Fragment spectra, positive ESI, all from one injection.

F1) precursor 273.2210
95.084:8[C7H11+] 97.065:20[C6H9O+] 105.071:8[C8H9+] 107.086:8[C8H11+] 109.101:8[C8H13+] 111.080:23[C7H11O+] 119.084:11[C9H11+] 121.064:8[C8H9O+] 123.079:9[C8H11O+] 123.122:10 135.122:9 143.084:7[C11H11+] 145.099:21 146.106:9 147.081:8[C10H11O+] 147.118:7[C11H15+] 149.093:14 151.106:7 157.101:8[C12H13+] 159.117:7[C12H15+] 161.100:8 162.103:9 162.136:10 163.110:13[C11H15O+] 171.115:9[C13H15+] 173.095:7[C12H13O+] 174.104:7 177.164:15[C13H21+] 189.125:12[C13H17O+] 189.163:16[C14H21+] 190.170:9 201.164:39[C15H21+] 205.159:14[C14H21O+] 213.164:7[C16H21+] 258.197:28 273.221:100[precursor]
Call: Composition C19H29O+; not identified further. Estimated probability 0.97. RT 181 s.

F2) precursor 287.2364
82.029:11 105.070:22[C8H9+] 106.072:11 107.084:29[C8H11+] 109.101:16[C8H13+] 117.071:19[C9H9+] 121.102:17[C9H13+] 131.084:16 135.080:55[C9H11O+] 136.083:13 139.111:11[C9H15O+] 149.136:11 159.116:20[C12H15+] 161.095:14[C11H13O+] 173.130:17 175.146:19 177.128:14[C12H17O+] 184.128:12 185.131:31[C14H17+] 190.169:15 191.137:11 199.148:14[C15H19+] 201.123:15 201.162:18[C15H21+] 205.158:23[C14H21O+] 211.160:11 213.164:26[C16H21+] 227.176:13 229.157:18[C16H21O+] 229.195:15[C17H25+] 243.209:21[C18H27+] 261.893:11 269.229:19[C20H29+] 285.223:14 285.292:14 287.236:100[precursor]
Call: Composition C20H31O+; not identified further. Estimated probability 0.98. RT 188 s.

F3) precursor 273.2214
105.070:15[C8H9+] 107.087:17[C8H11+] 117.066:12 121.070:19 129.069:19[C10H9+] 131.086:21[C10H11+] 133.100:21[C10H13+] 135.079:24[C9H11O+] 135.117:16[C10H15+] 145.100:37[C11H13+] 147.119:19 149.097:22[C10H13O+] 149.133:16[C11H17+] 156.096:14 159.115:22[C12H15+] 161.096:19[C11H13O+] 161.136:22 162.107:20 163.110:23[C11H15O+] 169.100:13 171.116:12[C13H15+] 175.118:16 187.108:19 188.119:19 189.128:19[C13H17O+] 199.150:12[C15H19+] 201.163:23[C15H21+] 202.168:13 203.177:19 215.144:17[C15H19O+] 217.157:13[C15H21O+] 230.169:15 256.265:18 258.198:50 259.199:19 273.222:100[precursor]
Call: Composition C19H29O+; not identified further. Estimated probability 0.98. RT 419 s.

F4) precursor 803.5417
164.086:5 175.131:4 211.092:5[C9H16NaO4+] 217.040:4 301.140:20 302.160:4 328.245:4 345.009:4 357.180:5[C23H26NaO2+] 360.811:4 366.935:4 367.140:4 388.991:3 403.360:4 411.118:4 413.265:100 414.270:22 415.219:4 415.271:7 416.264:4 417.287:4 419.296:4 421.252:3 431.263:4 443.139:4 446.707:5 470.410:4 473.161:4 475.399:4 508.240:4 518.943:3 543.332:4 549.493:4 551.522:3 705.590:4 800.470:4
Call: Composition C48H76NaO8+; not identified further. Estimated probability 0.94. RT 424 s.

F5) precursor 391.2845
46.971:5 116.964:6 121.029:5[C7H5O2+] 121.101:5[C9H13+] 122.064:6 139.109:5 149.023:100[C8H5O3+] 149.131:6[C11H17+] 150.030:7 151.027:6 159.121:6 167.035:10[C8H7O4+] 183.014:5 184.887:5 185.013:4 187.024:5 198.123:6 211.040:4 212.122:5 225.177:6 229.152:5 243.231:6[C15H31O2+] 256.113:4 281.178:6[C16H25O4+] 315.115:4 317.240:6 334.258:4 345.234:4 345.275:6[C23H37O2+] 347.217:5 348.155:5 366.231:5 379.275:5 389.199:5 389.258:14 391.286:10[precursor]
Call: Ion C24H39O4+, likely [M+H]+ of C24H38O4; structure open. Estimated probability 0.90. RT 426 s.

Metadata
MS platform: maXis
Run details: run type: blank
Study: Cave Bacteria Metabolic Profiling
MassIVE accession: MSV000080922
